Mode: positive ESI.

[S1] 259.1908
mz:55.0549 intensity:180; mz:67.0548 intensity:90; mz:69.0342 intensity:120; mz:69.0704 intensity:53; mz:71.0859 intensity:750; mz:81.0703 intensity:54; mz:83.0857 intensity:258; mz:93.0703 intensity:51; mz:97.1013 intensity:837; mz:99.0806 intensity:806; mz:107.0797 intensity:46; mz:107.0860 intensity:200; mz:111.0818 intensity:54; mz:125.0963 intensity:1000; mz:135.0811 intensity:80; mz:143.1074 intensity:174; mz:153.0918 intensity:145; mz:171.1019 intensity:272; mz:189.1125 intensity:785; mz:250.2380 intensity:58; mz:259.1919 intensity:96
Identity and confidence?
Ion C14H27O4+, likely [M+H]+ of C14H26O4; structure open. Estimated probability 0.98. Retention time: 5.0 min.
Peaks:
259.1919 = C14H27O4+ (precursor)
189.1125 = C9H17O4+ (C5H10 lost)
171.1019 = C9H15O3+ (C5H12O lost)
143.1074 = C8H15O2+ (C6H12O2 lost)
135.0811 = C9H11O+ (C5H16O3 lost)
125.0963 = C8H13O+ (C6H14O3 lost)
107.0860 = C8H11+ (C6H16O4 lost)
99.0806 = C6H11O+ (C8H16O3 lost)
97.1013 = C7H13+ (C7H14O4 lost)
93.0703 = C7H9+ (C7H18O4 lost)
83.0857 = C6H11+ (C8H16O4 lost)
81.0703 = C6H9+ (C8H18O4 lost)
71.0859 = C5H11+ (C9H16O4 lost)
69.0704 = C5H9+ (C9H18O4 lost)
69.0342 = C4H5O+ (C10H22O3 lost)
67.0548 = C5H7+ (C9H20O4 lost)
55.0549 = C4H7+
Chance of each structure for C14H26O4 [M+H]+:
9-(3-methylbutoxy)-9-oxononanoic acid, CC(C)CCOC(=O)CCCCCCCC(=O)O, p=0.34
9-oxo-9-pentoxynonanoic acid, CCCCCOC(=O)CCCCCCCC(=O)O, p=0.14
8-hexanoyloxyoctanoic acid, CCCCCC(=O)OCCCCCCCC(=O)O (in silico), p=0.04
other, p=0.48

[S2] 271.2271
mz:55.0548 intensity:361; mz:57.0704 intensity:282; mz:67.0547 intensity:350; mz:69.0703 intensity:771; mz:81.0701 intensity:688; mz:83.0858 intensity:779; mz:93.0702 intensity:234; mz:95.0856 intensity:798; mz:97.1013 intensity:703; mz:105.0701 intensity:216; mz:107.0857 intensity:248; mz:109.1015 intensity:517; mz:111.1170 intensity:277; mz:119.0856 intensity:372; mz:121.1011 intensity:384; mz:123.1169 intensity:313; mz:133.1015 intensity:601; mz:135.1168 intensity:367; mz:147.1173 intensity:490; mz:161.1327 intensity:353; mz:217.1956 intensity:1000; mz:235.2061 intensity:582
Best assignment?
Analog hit: Nephrosteranic acid | CCCCCCCCCCCC1OC(=O)C(C)C1C(=O)O | [M+H]+ | delta -27.9949 | -CO. 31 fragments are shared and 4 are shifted. Likely C16H30O3, observed as [M+H]+. The scaffold is a hypothesis. Retention time: 5.0 min.
Peaks:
235.2061 = C16H27O+ (2 H2O lost)
217.1956 = C16H25+ (3 H2O lost)
147.1173 = C11H15+ (C5H16O3 lost)
135.1168 = C10H15+ (C6H16O3 lost)
133.1015 = C10H13+ (C6H18O3 lost)
123.1169 = C9H15+ (C7H16O3 lost)
121.1011 = C9H13+ (C7H18O3 lost)
119.0856 = C9H11+ (C7H20O3 lost)
109.1015 = C8H13+ (C8H18O3 lost)
107.0857 = C8H11+ (C8H20O3 lost)
105.0701 = C8H9+ (C8H22O3 lost)
97.1013 = C7H13+ (C9H18O3 lost)
95.0856 = C7H11+ (C9H20O3 lost)
93.0702 = C7H9+ (C9H22O3 lost)
83.0858 = C6H11+ (C10H20O3 lost)
81.0701 = C6H9+ (C10H22O3 lost)
69.0703 = C5H9+
67.0547 = C5H7+
57.0704 = C4H9+
55.0548 = C4H7+

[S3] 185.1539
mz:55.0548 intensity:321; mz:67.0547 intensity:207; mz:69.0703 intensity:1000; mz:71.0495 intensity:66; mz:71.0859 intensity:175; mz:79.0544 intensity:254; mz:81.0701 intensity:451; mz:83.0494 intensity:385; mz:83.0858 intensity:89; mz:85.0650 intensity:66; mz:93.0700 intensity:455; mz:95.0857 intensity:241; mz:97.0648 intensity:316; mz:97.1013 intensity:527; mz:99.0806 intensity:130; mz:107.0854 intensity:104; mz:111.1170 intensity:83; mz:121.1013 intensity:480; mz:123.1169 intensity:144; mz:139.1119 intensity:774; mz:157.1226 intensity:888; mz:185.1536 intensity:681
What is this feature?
Ion formula C11H21O2+; adduct and structure open. Estimated probability 0.99. Retention time: 5.0 min.
Peaks:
185.1536 = C11H21O2+ (precursor)
157.1226 = C9H17O2+ (C2H4 lost)
139.1119 = C9H15O+ (C2H6O lost)
123.1169 = C9H15+ (C2H6O2 lost)
121.1013 = C9H13+ (C2H8O2 lost)
111.1170 = C8H15+ (C3H6O2 lost)
107.0854 = C8H11+ (C3H10O2 lost)
99.0806 = C6H11O+ (C5H10O lost)
97.1013 = C7H13+ (C4H8O2 lost)
97.0648 = C6H9O+ (C5H12O lost)
95.0857 = C7H11+ (C4H10O2 lost)
93.0700 = C7H9+ (C4H12O2 lost)
85.0650 = C5H9O+ (C6H12O lost)
83.0858 = C6H11+ (C5H10O2 lost)
83.0494 = C5H7O+ (C6H14O lost)
81.0701 = C6H9+ (C5H12O2 lost)
79.0544 = C6H7+ (C5H14O2 lost)
71.0859 = C5H11+ (C6H10O2 lost)
71.0495 = C4H7O+ (C7H14O lost)
69.0703 = C5H9+ (C6H12O2 lost)
67.0547 = C5H7+ (C6H14O2 lost)
55.0548 = C4H7+ (C7H14O2 lost)

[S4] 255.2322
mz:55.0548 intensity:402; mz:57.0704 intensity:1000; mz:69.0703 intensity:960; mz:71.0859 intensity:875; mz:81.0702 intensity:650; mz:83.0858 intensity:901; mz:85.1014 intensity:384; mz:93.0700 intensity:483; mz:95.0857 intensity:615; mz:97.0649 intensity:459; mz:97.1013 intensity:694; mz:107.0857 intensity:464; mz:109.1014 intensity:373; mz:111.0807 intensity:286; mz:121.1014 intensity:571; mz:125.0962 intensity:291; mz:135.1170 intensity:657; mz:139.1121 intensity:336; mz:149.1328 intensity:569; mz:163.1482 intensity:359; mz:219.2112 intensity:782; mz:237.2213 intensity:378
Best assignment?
Ion formula C16H31O2+; adduct and structure open. Estimated probability 1.00. Retention time: 5.1 min.
Peaks:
237.2213 = C16H29O+ (H2O lost)
219.2112 = C16H27+ (2 H2O lost)
139.1121 = C9H15O+ (C7H16O lost)
135.1170 = C10H15+ (C6H16O2 lost)
125.0962 = C8H13O+ (C8H18O lost)
121.1014 = C9H13+ (C7H18O2 lost)
111.0807 = C7H11O+ (C9H20O lost)
109.1014 = C8H13+ (C8H18O2 lost)
107.0857 = C8H11+ (C8H20O2 lost)
97.1013 = C7H13+ (C9H18O2 lost)
97.0649 = C6H9O+ (C10H22O lost)
95.0857 = C7H11+ (C9H20O2 lost)
93.0700 = C7H9+ (C9H22O2 lost)
85.1014 = C6H13+ (C10H18O2 lost)
83.0858 = C6H11+ (C10H20O2 lost)
81.0702 = C6H9+ (C10H22O2 lost)
71.0859 = C5H11+ (C11H20O2 lost)
69.0703 = C5H9+ (C11H22O2 lost)
57.0704 = C4H9+ (C12H22O2 lost)
55.0548 = C4H7+

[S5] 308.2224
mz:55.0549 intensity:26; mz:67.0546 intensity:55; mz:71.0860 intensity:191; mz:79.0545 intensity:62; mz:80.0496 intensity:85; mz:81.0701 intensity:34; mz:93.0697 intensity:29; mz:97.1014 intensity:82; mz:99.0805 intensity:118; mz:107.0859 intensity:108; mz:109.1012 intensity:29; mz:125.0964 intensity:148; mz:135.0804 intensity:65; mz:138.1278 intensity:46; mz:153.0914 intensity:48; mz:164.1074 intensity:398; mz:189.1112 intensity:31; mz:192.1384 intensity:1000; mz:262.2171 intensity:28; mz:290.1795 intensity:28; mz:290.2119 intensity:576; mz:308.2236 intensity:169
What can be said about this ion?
Ion C18H30NO3+, likely [M+H]+ of C18H29NO3; structure open. Estimated probability 0.93. Retention time: 5.1 min.
Peaks:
308.2236 = C18H30NO3+ (precursor)
290.2119 = C18H28NO2+ (H2O lost)
192.1384 = C12H18NO+ (C6H12O2 lost)
164.1074 = C10H14NO+ (C8H16O2 lost)
153.0914 = C9H13O2+ (C9H17NO lost)
138.1278 = C9H16N+ (C9H14O3 lost)
135.0804 = C9H11O+ (C9H19NO2 lost)
125.0964 = C8H13O+ (C10H17NO2 lost)
107.0859 = C8H11+
99.0805 = C6H11O+
97.1014 = C7H13+
80.0496 = C5H6N+
79.0545 = C6H7+
71.0860 = C5H11+
67.0546 = C5H7+

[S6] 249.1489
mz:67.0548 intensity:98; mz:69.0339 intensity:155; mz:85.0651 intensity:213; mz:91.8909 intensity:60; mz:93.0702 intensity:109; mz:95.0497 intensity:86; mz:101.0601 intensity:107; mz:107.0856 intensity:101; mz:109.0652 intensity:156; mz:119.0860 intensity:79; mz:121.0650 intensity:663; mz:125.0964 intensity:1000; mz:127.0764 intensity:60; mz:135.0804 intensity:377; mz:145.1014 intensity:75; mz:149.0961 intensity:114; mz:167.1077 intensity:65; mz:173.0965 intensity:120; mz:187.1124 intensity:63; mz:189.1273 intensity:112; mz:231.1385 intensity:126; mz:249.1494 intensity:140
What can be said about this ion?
Ion formula C15H21O3+; adduct and structure open. Estimated probability 1.00. Retention time: 5.2 min.
Peaks:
249.1494 = C15H21O3+ (precursor)
231.1385 = C15H19O2+ (H2O lost)
189.1273 = C13H17O+ (C2H4O2 lost)
187.1124 = C13H15O+ (C2H6O2 lost)
173.0965 = C12H13O+ (C3H8O2 lost)
167.1077 = C10H15O2+ (C5H6O lost)
149.0961 = C10H13O+ (C5H8O2 lost)
145.1014 = C11H13+ (C4H8O3 lost)
135.0804 = C9H11O+ (C6H10O2 lost)
127.0764 = C7H11O2+ (C8H10O lost)
125.0964 = C8H13O+ (C7H8O2 lost)
121.0650 = C8H9O+ (C7H12O2 lost)
119.0860 = C9H11+ (C6H10O3 lost)
109.0652 = C7H9O+ (C8H12O2 lost)
107.0856 = C8H11+ (C7H10O3 lost)
101.0601 = C5H9O2+ (C10H12O lost)
95.0497 = C6H7O+ (C9H14O2 lost)
93.0702 = C7H9+ (C8H12O3 lost)
85.0651 = C5H9O+ (C10H12O2 lost)
69.0339 = C4H5O+ (C11H16O2 lost)
67.0548 = C5H7+ (C10H14O3 lost)

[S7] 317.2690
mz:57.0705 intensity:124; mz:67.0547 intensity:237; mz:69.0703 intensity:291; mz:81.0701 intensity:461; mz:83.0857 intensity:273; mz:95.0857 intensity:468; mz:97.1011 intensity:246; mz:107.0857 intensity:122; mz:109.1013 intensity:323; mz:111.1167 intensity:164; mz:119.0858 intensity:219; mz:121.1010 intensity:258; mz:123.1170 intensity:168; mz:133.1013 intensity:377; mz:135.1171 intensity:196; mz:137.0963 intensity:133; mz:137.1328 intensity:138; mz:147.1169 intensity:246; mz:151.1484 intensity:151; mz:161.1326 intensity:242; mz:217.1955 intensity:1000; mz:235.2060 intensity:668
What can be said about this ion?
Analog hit: Acaranoic acid | CCCCCCCCCCC1CC(C(=O)O)C(C)C(=O)O1 | [M+CH3OH+H]+ | delta -13.9793 | +H2 -O. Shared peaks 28, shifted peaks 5. Formula C17H32O3, [M+CH3OH+H]+. The link is tentative. Retention time: 5.2 min.
Peaks:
235.2060 = C16H27O+ (C2H10O3 lost)
217.1955 = C16H25+ (C2H12O4 lost)
161.1326 = C12H17+ (C6H20O4 lost)
147.1169 = C11H15+ (C7H22O4 lost)
137.1328 = C10H17+ (C8H20O4 lost)
137.0963 = C9H13O+ (C9H24O3 lost)
135.1171 = C10H15+ (C8H22O4 lost)
133.1013 = C10H13+ (C8H24O4 lost)
123.1170 = C9H15+ (C9H22O4 lost)
121.1010 = C9H13+ (C9H24O4 lost)
119.0858 = C9H11+ (C9H26O4 lost)
109.1013 = C8H13+
107.0857 = C8H11+
97.1011 = C7H13+
95.0857 = C7H11+
83.0857 = C6H11+
81.0701 = C6H9+
69.0703 = C5H9+
67.0547 = C5H7+
57.0705 = C4H9+

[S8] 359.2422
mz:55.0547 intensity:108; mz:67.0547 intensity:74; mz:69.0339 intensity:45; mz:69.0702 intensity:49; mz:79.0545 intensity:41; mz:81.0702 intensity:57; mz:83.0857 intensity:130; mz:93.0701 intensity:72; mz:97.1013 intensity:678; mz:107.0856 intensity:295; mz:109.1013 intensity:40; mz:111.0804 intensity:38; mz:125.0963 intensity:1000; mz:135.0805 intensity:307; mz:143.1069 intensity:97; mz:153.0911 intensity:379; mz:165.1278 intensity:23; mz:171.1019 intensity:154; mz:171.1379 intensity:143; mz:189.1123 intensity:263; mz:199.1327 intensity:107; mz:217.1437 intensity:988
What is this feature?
Ion C19H35O6+, likely [M+H]+ of C19H34O6; structure open. Estimated probability 0.97. Retention time: 5.2 min.
Peaks:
217.1437 = C11H21O4+ (C8H14O2 lost)
199.1327 = C11H19O3+ (C8H16O3 lost)
189.1123 = C9H17O4+ (C10H18O2 lost)
171.1379 = C10H19O2+ (C9H16O4 lost)
171.1019 = C9H15O3+ (C10H20O3 lost)
153.0911 = C9H13O2+
143.1069 = C8H15O2+
135.0805 = C9H11O+
125.0963 = C8H13O+
107.0856 = C8H11+
97.1013 = C7H13+
93.0701 = C7H9+
83.0857 = C6H11+
81.0702 = C6H9+
79.0545 = C6H7+
69.0702 = C5H9+
69.0339 = C4H5O+
67.0547 = C5H7+
55.0547 = C4H7+
Chance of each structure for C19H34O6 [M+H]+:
CCOC(=O)CCCCCCCC(=O)OCCCCCCCC(=O)O (in silico), p=0.15
CCOC(=O)CCCCCCCOC(=O)CCCCCCCC(=O)O (in silico), p=0.04
other, p=0.81

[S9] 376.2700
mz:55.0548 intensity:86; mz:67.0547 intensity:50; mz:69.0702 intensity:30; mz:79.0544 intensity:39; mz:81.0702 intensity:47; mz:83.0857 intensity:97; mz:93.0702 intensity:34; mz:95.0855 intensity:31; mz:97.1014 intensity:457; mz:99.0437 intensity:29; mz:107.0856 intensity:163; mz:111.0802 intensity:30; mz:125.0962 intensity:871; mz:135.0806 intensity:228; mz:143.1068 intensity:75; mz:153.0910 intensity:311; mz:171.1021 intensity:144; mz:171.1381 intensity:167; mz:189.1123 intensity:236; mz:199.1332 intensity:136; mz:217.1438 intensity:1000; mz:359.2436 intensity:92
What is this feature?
Ion C19H38NO6+, likely [M+NH4]+ of C19H34O6; structure open. Estimated probability 0.97. Retention time: 5.2 min.
Peaks:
359.2436 = C19H35O6+ (NH3 lost)
217.1438 = C11H21O4+ (C8H17NO2 lost)
199.1332 = C11H19O3+ (C8H19NO3 lost)
189.1123 = C9H17O4+ (C10H21NO2 lost)
171.1381 = C10H19O2+
171.1021 = C9H15O3+
153.0910 = C9H13O2+
143.1068 = C8H15O2+
135.0806 = C9H11O+
125.0962 = C8H13O+
107.0856 = C8H11+
97.1014 = C7H13+
83.0857 = C6H11+
81.0702 = C6H9+
67.0547 = C5H7+
55.0548 = C4H7+
Chance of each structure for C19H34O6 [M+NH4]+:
CCOC(=O)CCCCCCCC(=O)OCCCCCCCC(=O)O (in silico), p=0.17
CCOC(=O)CCCCCCCOC(=O)CCCCCCCC(=O)O (in silico), p=0.03
other, p=0.80

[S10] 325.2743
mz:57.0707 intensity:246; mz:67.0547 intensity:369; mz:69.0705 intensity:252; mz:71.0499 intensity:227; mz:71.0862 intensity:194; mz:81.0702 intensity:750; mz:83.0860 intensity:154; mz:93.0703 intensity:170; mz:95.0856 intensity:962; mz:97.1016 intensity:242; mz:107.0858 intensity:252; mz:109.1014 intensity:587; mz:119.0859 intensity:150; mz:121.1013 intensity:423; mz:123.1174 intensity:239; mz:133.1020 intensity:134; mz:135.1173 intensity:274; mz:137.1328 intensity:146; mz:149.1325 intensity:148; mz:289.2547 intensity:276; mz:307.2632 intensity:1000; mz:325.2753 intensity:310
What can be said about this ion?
Level 3: related to the [M+H-H2O]+ ion of 8-hydroxy-8-(3-octyloxiran-2-yl)octanoic acid, CCCCCCCCC1OC1C(O)CCCCCCC(=O)O, with +C2H4 (+28.0313 Da). (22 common, 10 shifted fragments) That gives C20H37O3+. Likely change: C2H4 more (chain two carbons longer, or two methyls). Treat the relationship as a lead only. Retention time: 5.2 min.
Peaks:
325.2753 = C20H37O3+ (precursor)
307.2632 = C20H35O2+ (H2O lost)
149.1325 = C11H17+ (C9H20O3 lost)
137.1328 = C10H17+ (C10H20O3 lost)
135.1173 = C10H15+ (C10H22O3 lost)
133.1020 = C10H13+ (C10H24O3 lost)
123.1174 = C9H15+
121.1013 = C9H13+
119.0859 = C9H11+
109.1014 = C8H13+
107.0858 = C8H11+
97.1016 = C7H13+
95.0856 = C7H11+
93.0703 = C7H9+
83.0860 = C6H11+
81.0702 = C6H9+
71.0862 = C5H11+
69.0705 = C5H9+
67.0547 = C5H7+
57.0707 = C4H9+

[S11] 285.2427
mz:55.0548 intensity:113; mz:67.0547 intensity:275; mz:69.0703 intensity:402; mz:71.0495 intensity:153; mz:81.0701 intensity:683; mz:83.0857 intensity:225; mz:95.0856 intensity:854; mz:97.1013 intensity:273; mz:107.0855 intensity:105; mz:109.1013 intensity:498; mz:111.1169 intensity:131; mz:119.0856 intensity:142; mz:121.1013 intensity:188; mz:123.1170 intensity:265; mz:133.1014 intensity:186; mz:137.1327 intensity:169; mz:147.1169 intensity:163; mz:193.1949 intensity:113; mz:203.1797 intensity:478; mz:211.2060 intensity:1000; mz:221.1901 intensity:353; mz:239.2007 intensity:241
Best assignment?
Ion C17H33O3+, likely [M+H]+ of C17H32O3; structure open. Estimated probability 0.75. Retention time: 5.2 min.
Peaks:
239.2007 = C15H27O2+ (C2H6O lost)
221.1901 = C15H25O+ (C2H8O2 lost)
211.2060 = C14H27O+ (C3H6O2 lost)
203.1797 = C15H23+ (C2H10O3 lost)
193.1949 = C14H25+ (C3H8O3 lost)
147.1169 = C11H15+ (C6H18O3 lost)
137.1327 = C10H17+ (C7H16O3 lost)
133.1014 = C10H13+ (C7H20O3 lost)
123.1170 = C9H15+ (C8H18O3 lost)
121.1013 = C9H13+ (C8H20O3 lost)
119.0856 = C9H11+ (C8H22O3 lost)
111.1169 = C8H15+ (C9H18O3 lost)
109.1013 = C8H13+ (C9H20O3 lost)
107.0855 = C8H11+ (C9H22O3 lost)
97.1013 = C7H13+ (C10H20O3 lost)
95.0856 = C7H11+ (C10H22O3 lost)
83.0857 = C6H11+
81.0701 = C6H9+
71.0495 = C4H7O+
69.0703 = C5H9+
67.0547 = C5H7+
55.0548 = C4H7+

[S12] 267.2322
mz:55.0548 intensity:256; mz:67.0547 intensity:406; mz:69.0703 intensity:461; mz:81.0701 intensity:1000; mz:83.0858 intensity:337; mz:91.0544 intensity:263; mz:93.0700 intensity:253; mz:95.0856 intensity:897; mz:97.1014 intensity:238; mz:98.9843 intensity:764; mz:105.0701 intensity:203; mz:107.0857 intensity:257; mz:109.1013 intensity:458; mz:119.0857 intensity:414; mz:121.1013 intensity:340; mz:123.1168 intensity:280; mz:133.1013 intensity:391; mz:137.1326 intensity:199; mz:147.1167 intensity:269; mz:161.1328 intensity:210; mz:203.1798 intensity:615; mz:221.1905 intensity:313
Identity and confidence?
Ion formula C17H31O2+; adduct and structure open. Estimated probability 1.00. Retention time: 5.2 min.
Peaks:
221.1905 = C15H25O+ (C2H6O lost)
203.1798 = C15H23+ (C2H8O2 lost)
137.1326 = C10H17+ (C7H14O2 lost)
133.1013 = C10H13+ (C7H18O2 lost)
123.1168 = C9H15+ (C8H16O2 lost)
121.1013 = C9H13+ (C8H18O2 lost)
119.0857 = C9H11+ (C8H20O2 lost)
109.1013 = C8H13+ (C9H18O2 lost)
107.0857 = C8H11+ (C9H20O2 lost)
105.0701 = C8H9+ (C9H22O2 lost)
97.1014 = C7H13+ (C10H18O2 lost)
95.0856 = C7H11+ (C10H20O2 lost)
93.0700 = C7H9+ (C10H22O2 lost)
91.0544 = C7H7+ (C10H24O2 lost)
83.0858 = C6H11+ (C11H20O2 lost)
81.0701 = C6H9+ (C11H22O2 lost)
69.0703 = C5H9+ (C12H22O2 lost)
67.0547 = C5H7+
55.0548 = C4H7+

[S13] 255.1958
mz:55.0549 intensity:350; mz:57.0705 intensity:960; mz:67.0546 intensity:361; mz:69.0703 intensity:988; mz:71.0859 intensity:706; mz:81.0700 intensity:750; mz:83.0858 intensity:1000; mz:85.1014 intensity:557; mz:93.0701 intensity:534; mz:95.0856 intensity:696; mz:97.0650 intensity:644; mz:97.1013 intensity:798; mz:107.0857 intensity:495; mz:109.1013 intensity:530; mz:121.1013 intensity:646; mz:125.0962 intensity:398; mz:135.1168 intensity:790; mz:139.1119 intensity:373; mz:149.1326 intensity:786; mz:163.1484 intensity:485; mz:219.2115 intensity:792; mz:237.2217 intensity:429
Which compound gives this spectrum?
Ion formula C15H27O3+; adduct and structure open. Estimated probability 0.99. Retention time: 5.3 min.
Peaks:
163.1484 = C12H19+ (C3H8O3 lost)
149.1326 = C11H17+ (C4H10O3 lost)
139.1119 = C9H15O+ (C6H12O2 lost)
135.1168 = C10H15+ (C5H12O3 lost)
125.0962 = C8H13O+ (C7H14O2 lost)
121.1013 = C9H13+ (C6H14O3 lost)
109.1013 = C8H13+ (C7H14O3 lost)
107.0857 = C8H11+ (C7H16O3 lost)
97.1013 = C7H13+ (C8H14O3 lost)
97.0650 = C6H9O+ (C9H18O2 lost)
95.0856 = C7H11+ (C8H16O3 lost)
93.0701 = C7H9+ (C8H18O3 lost)
85.1014 = C6H13+ (C9H14O3 lost)
83.0858 = C6H11+ (C9H16O3 lost)
81.0700 = C6H9+ (C9H18O3 lost)
71.0859 = C5H11+ (C10H16O3 lost)
69.0703 = C5H9+ (C10H18O3 lost)
67.0546 = C5H7+ (C10H20O3 lost)
57.0705 = C4H9+ (C11H18O3 lost)
55.0549 = C4H7+

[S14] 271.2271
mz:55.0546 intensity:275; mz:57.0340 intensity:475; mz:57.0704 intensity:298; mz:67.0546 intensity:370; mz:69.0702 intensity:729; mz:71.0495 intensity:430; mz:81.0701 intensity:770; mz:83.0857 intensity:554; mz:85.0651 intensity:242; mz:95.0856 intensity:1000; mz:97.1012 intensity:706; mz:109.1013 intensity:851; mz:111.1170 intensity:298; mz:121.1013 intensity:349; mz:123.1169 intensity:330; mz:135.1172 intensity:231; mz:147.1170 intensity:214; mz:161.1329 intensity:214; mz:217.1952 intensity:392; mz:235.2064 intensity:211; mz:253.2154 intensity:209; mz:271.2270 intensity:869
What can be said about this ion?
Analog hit: FA 18:2;O | [M+H]+ | delta -26.0157 | -C2H2. (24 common, 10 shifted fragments) Formula C16H30O3, [M+H]+. Most simply C2H2 fewer, position undetermined. The scaffold is a hypothesis. Retention time: 5.3 min.
Peaks:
271.2270 = C16H31O3+ (precursor)
235.2064 = C16H27O+ (2 H2O lost)
217.1952 = C16H25+ (3 H2O lost)
147.1170 = C11H15+ (C5H16O3 lost)
135.1172 = C10H15+ (C6H16O3 lost)
123.1169 = C9H15+ (C7H16O3 lost)
121.1013 = C9H13+ (C7H18O3 lost)
111.1170 = C8H15+ (C8H16O3 lost)
109.1013 = C8H13+ (C8H18O3 lost)
97.1012 = C7H13+ (C9H18O3 lost)
95.0856 = C7H11+ (C9H20O3 lost)
85.0651 = C5H9O+ (C11H22O2 lost)
83.0857 = C6H11+ (C10H20O3 lost)
81.0701 = C6H9+ (C10H22O3 lost)
71.0495 = C4H7O+
69.0702 = C5H9+
67.0546 = C5H7+
57.0704 = C4H9+
57.0340 = C3H5O+
55.0546 = C4H7+

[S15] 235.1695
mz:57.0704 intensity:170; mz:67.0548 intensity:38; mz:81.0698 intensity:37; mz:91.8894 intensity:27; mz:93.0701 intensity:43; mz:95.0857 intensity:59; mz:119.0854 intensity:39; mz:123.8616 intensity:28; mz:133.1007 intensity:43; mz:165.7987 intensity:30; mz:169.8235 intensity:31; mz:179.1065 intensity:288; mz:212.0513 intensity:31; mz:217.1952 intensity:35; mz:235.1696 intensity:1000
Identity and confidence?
Ion C15H23O2+, likely [M+H]+ of C15H22O2; structure open. Estimated probability 0.94. Retention time: 5.3 min.
Peaks:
235.1696 = C15H23O2+ (precursor)
179.1065 = C11H15O2+ (C4H8 lost)
133.1007 = C10H13+ (C5H10O2 lost)
119.0854 = C9H11+ (C6H12O2 lost)
95.0857 = C7H11+ (C8H12O2 lost)
93.0701 = C7H9+ (C8H14O2 lost)
81.0698 = C6H9+ (C9H14O2 lost)
67.0548 = C5H7+ (C10H16O2 lost)
57.0704 = C4H9+ (C11H14O2 lost)
Chance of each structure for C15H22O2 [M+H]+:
3,5-Ditert-butyl-4-hydroxybenzaldehyde, CC(C)(C)c1cc(C=O)cc(C(C)(C)C)c1O, p=0.21
3,5-Di-tert-butylsalicylaldehyde, CC(C)(C)c1cc(C=O)c(O)c(C(C)(C)C)c1, p=0.13
3,5-Di-tert-butylbenzoic acid, CC(C)(C)c1cc(C(=O)O)cc(C(C)(C)C)c1, p=0.04
other, p=0.62

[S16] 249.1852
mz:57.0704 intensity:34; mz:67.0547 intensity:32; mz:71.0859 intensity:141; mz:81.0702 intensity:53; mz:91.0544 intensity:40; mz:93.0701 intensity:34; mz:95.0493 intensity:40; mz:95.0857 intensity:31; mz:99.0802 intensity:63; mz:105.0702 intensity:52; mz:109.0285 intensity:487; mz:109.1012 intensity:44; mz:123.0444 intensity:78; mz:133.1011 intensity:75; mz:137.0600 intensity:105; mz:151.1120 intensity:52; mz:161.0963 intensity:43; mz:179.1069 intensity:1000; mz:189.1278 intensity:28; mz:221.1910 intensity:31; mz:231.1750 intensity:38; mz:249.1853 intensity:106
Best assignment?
Ion formula C16H25O2+; adduct and structure open. Estimated probability 0.99. Retention time: 5.4 min.
Peaks:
249.1853 = C16H25O2+ (precursor)
179.1069 = C11H15O2+ (C5H10 lost)
161.0963 = C11H13O+ (C5H12O lost)
151.1120 = C10H15O+ (C6H10O lost)
137.0600 = C8H9O2+ (C8H16 lost)
133.1011 = C10H13+ (C6H12O2 lost)
123.0444 = C7H7O2+ (C9H18 lost)
109.1012 = C8H13+ (C8H12O2 lost)
109.0285 = C6H5O2+ (C10H20 lost)
105.0702 = C8H9+ (C8H16O2 lost)
99.0802 = C6H11O+ (C10H14O lost)
95.0493 = C6H7O+ (C10H18O lost)
91.0544 = C7H7+ (C9H18O2 lost)
81.0702 = C6H9+ (C10H16O2 lost)
71.0859 = C5H11+ (C11H14O2 lost)

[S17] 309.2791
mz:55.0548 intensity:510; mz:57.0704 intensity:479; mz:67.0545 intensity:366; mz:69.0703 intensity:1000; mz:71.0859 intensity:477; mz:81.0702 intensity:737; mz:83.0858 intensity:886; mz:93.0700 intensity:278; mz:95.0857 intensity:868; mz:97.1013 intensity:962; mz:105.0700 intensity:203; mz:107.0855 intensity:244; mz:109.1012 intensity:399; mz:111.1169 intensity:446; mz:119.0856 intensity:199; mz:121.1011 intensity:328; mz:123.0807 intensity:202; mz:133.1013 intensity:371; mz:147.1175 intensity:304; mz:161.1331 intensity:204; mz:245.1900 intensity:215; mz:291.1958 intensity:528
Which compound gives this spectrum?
Ion formula C20H37O2+; adduct and structure open. Estimated probability 1.00. Retention time: 5.4 min.
Peaks:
161.1331 = C12H17+ (C8H20O2 lost)
147.1175 = C11H15+ (C9H22O2 lost)
133.1013 = C10H13+ (C10H24O2 lost)
121.1011 = C9H13+ (C11H24O2 lost)
119.0856 = C9H11+ (C11H26O2 lost)
111.1169 = C8H15+ (C12H22O2 lost)
109.1012 = C8H13+
107.0855 = C8H11+
105.0700 = C8H9+
97.1013 = C7H13+
95.0857 = C7H11+
93.0700 = C7H9+
83.0858 = C6H11+
81.0702 = C6H9+
71.0859 = C5H11+
69.0703 = C5H9+
67.0545 = C5H7+
57.0704 = C4H9+
55.0548 = C4H7+

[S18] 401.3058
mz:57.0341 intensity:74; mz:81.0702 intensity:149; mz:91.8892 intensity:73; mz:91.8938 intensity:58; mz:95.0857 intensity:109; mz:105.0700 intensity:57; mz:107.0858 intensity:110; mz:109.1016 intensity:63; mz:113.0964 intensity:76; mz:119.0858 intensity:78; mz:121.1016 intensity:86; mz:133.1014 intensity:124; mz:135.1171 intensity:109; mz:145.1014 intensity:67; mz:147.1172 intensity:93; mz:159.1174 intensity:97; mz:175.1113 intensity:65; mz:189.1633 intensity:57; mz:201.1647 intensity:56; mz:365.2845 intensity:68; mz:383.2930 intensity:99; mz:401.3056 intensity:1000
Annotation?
Best ion formula, uncertain: C26H41O3+. Estimated probability 0.65. Retention time: 5.4 min.
Peaks:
401.3056 = C26H41O3+ (precursor)
365.2845 = C26H37O+ (2 H2O lost)
201.1647 = C15H21+
189.1633 = C14H21+
175.1113 = C12H15O+
159.1174 = C12H15+
147.1172 = C11H15+
145.1014 = C11H13+
135.1171 = C10H15+
133.1014 = C10H13+
121.1016 = C9H13+
119.0858 = C9H11+
113.0964 = C7H13O+
109.1016 = C8H13+
107.0858 = C8H11+
105.0700 = C8H9+
95.0857 = C7H11+
81.0702 = C6H9+
57.0341 = C3H5O+

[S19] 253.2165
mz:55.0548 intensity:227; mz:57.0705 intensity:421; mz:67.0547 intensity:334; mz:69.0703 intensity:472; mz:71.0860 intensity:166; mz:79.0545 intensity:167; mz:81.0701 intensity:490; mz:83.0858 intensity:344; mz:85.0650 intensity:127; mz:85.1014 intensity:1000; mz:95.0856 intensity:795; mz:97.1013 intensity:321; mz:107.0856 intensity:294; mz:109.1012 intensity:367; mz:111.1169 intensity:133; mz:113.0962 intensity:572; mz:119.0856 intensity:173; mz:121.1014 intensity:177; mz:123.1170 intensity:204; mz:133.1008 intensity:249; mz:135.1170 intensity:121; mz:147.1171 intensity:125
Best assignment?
Ion formula C16H29O2+; adduct and structure open. Estimated probability 1.00. Retention time: 5.4 min.
Peaks:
135.1170 = C10H15+ (C6H14O2 lost)
133.1008 = C10H13+ (C6H16O2 lost)
123.1170 = C9H15+ (C7H14O2 lost)
121.1014 = C9H13+ (C7H16O2 lost)
119.0856 = C9H11+ (C7H18O2 lost)
113.0962 = C7H13O+ (C9H16O lost)
111.1169 = C8H15+ (C8H14O2 lost)
109.1012 = C8H13+ (C8H16O2 lost)
107.0856 = C8H11+ (C8H18O2 lost)
97.1013 = C7H13+ (C9H16O2 lost)
95.0856 = C7H11+ (C9H18O2 lost)
85.1014 = C6H13+ (C10H16O2 lost)
85.0650 = C5H9O+ (C11H20O lost)
83.0858 = C6H11+ (C10H18O2 lost)
81.0701 = C6H9+ (C10H20O2 lost)
79.0545 = C6H7+ (C10H22O2 lost)
71.0860 = C5H11+ (C11H18O2 lost)
69.0703 = C5H9+ (C11H20O2 lost)
67.0547 = C5H7+ (C11H22O2 lost)
57.0705 = C4H9+ (C12H20O2 lost)
55.0548 = C4H7+ (C12H22O2 lost)

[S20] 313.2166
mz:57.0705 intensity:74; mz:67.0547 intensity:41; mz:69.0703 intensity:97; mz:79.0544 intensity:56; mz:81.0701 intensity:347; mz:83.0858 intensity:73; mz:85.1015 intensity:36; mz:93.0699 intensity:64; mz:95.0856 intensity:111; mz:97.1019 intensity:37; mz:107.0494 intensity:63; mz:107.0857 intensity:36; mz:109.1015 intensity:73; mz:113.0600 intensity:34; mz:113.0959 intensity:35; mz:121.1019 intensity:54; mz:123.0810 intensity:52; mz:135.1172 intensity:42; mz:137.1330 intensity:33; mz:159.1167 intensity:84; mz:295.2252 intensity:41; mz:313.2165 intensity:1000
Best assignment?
Ion formula C21H29O2+; adduct and structure open. Estimated probability 1.00. Retention time: 5.4 min.
Peaks:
313.2165 = C21H29O2+ (precursor)
159.1167 = C12H15+ (C9H14O2 lost)
137.1330 = C10H17+ (C11H12O2 lost)
135.1172 = C10H15+ (C11H14O2 lost)
121.1019 = C9H13+ (C12H16O2 lost)
113.0959 = C7H13O+
113.0600 = C6H9O2+
109.1015 = C8H13+
107.0857 = C8H11+
107.0494 = C7H7O+
97.1019 = C7H13+
95.0856 = C7H11+
93.0699 = C7H9+
85.1015 = C6H13+
83.0858 = C6H11+
81.0701 = C6H9+
79.0544 = C6H7+
69.0703 = C5H9+
67.0547 = C5H7+
57.0705 = C4H9+

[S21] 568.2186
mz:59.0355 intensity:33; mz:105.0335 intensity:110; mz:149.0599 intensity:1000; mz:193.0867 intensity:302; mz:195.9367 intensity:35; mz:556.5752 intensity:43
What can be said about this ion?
Ion C30H34NO10+, likely [M+NH4]+ of C30H30O10; structure open. Estimated probability 0.99. Retention time: 5.4 min.
Peaks:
193.0867 = C11H13O3+
149.0599 = C9H9O2+
105.0335 = C7H5O+
Chance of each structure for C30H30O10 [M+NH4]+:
O=C(OCCOCCOC(=O)c1ccccc1C(=O)OCCOCCOC(=O)c1ccccc1)c1ccccc1 (in silico), p=0.19
other, p=0.81

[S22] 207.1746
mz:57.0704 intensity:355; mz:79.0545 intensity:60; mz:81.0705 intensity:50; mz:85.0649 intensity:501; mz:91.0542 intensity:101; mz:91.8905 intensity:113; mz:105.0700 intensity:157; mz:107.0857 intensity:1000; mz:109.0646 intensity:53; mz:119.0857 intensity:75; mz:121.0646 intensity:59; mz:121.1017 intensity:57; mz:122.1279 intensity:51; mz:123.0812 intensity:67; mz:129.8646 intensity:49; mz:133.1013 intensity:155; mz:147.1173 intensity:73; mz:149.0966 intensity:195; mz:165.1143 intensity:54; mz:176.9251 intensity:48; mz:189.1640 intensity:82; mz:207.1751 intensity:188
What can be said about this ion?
Ion formula C14H23O+; adduct and structure open. Estimated probability 1.00. Retention time: 5.4 min.
Peaks:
207.1751 = C14H23O+ (precursor)
189.1640 = C14H21+ (H2O lost)
149.0966 = C10H13O+ (C4H10 lost)
147.1173 = C11H15+ (C3H8O lost)
133.1013 = C10H13+ (C4H10O lost)
121.1017 = C9H13+ (C5H10O lost)
121.0646 = C8H9O+ (C6H14 lost)
119.0857 = C9H11+ (C5H12O lost)
109.0646 = C7H9O+ (C7H14 lost)
107.0857 = C8H11+ (C6H12O lost)
105.0700 = C8H9+ (C6H14O lost)
91.0542 = C7H7+ (C7H16O lost)
85.0649 = C5H9O+ (C9H14 lost)
81.0705 = C6H9+ (C8H14O lost)
79.0545 = C6H7+ (C8H16O lost)
57.0704 = C4H9+ (C10H14O lost)

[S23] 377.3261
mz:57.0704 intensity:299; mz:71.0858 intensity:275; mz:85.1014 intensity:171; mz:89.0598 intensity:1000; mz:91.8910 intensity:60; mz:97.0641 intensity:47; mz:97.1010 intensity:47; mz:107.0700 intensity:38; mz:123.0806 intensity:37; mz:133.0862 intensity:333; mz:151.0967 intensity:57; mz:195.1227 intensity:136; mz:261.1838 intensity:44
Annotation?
Ion formula C21H45O5+; adduct and structure open. Likely class: Organooxygen compounds. Estimated probability 1.00. Retention time: 5.5 min.
Peaks:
195.1227 = C8H19O5+ (C13H26 lost)
151.0967 = C6H15O4+
97.1010 = C7H13+
97.0641 = C6H9O+
85.1014 = C6H13+
71.0858 = C5H11+
57.0704 = C4H9+

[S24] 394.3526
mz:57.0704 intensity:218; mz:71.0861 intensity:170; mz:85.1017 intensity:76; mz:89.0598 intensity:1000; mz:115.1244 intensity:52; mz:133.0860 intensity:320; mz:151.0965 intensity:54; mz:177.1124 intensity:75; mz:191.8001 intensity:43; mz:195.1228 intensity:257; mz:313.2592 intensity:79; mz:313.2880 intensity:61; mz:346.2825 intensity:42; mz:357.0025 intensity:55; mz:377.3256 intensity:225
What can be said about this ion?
Ion C21H48NO5+, likely [M+NH4]+ of C21H44O5; structure open. Estimated probability 0.97. Retention time: 5.5 min.
Peaks:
377.3256 = C21H45O5+ (NH3 lost)
195.1228 = C8H19O5+ (C13H29N lost)
151.0965 = C6H15O4+
85.1017 = C6H13+
71.0861 = C5H11+
57.0704 = C4H9+
Chance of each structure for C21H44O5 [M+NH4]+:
2-[2-[2-(2-tridecoxyethoxy)ethoxy]ethoxy]ethanol, CCCCCCCCCCCCCOCCOCCOCCOCCO, p=0.30
2-[2-[2-[2-(11-methyldodecoxy)ethoxy]ethoxy]ethoxy]ethanol, CC(C)CCCCCCCCCCOCCOCCOCCOCCO, p=0.05
other, p=0.65

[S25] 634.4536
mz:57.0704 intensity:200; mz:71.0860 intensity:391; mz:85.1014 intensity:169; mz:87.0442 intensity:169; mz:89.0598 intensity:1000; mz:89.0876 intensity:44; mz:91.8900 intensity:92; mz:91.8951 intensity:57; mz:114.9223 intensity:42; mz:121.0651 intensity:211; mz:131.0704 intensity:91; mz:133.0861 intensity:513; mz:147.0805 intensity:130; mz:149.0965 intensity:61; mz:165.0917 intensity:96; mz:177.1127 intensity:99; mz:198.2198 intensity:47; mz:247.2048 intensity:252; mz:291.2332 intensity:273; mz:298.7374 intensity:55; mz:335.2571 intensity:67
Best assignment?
[M+NH4]+, C33H60O10, O(CCOCCOCCOCCOCCOCCOCCOCCOCCO)c1ccc(CCCCCCCCC)cc1, Nonoxynol-9 [level 2]. Retention time: 5.7 min.
Peaks:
291.2332 = C19H31O2+ from *CCOCCOc1ccc(CCCCCCCCC)cc1
177.1127 = C8H17O4+ from *CCOCCOCCOCCO
165.0917 = C10H13O2+
149.0965 = C10H13O+
147.0805 = C10H11O+
133.0861 = C6H13O3+ from *CCOCCOCCO
131.0704 = C6H11O3+
121.0651 = C8H9O+
89.0598 = C4H9O2+ from *CCOCCO
87.0442 = C4H7O2+
85.1014 = C6H13+ from *CCCCCC
71.0860 = C5H11+ from *CCCCC
57.0704 = C4H9+ from *CCCC

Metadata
Organism: Homo sapiens
MS platform: Q Exactive
Sample metadata: material: skin swab
Title: Pharm vs Control Skin study
MassIVE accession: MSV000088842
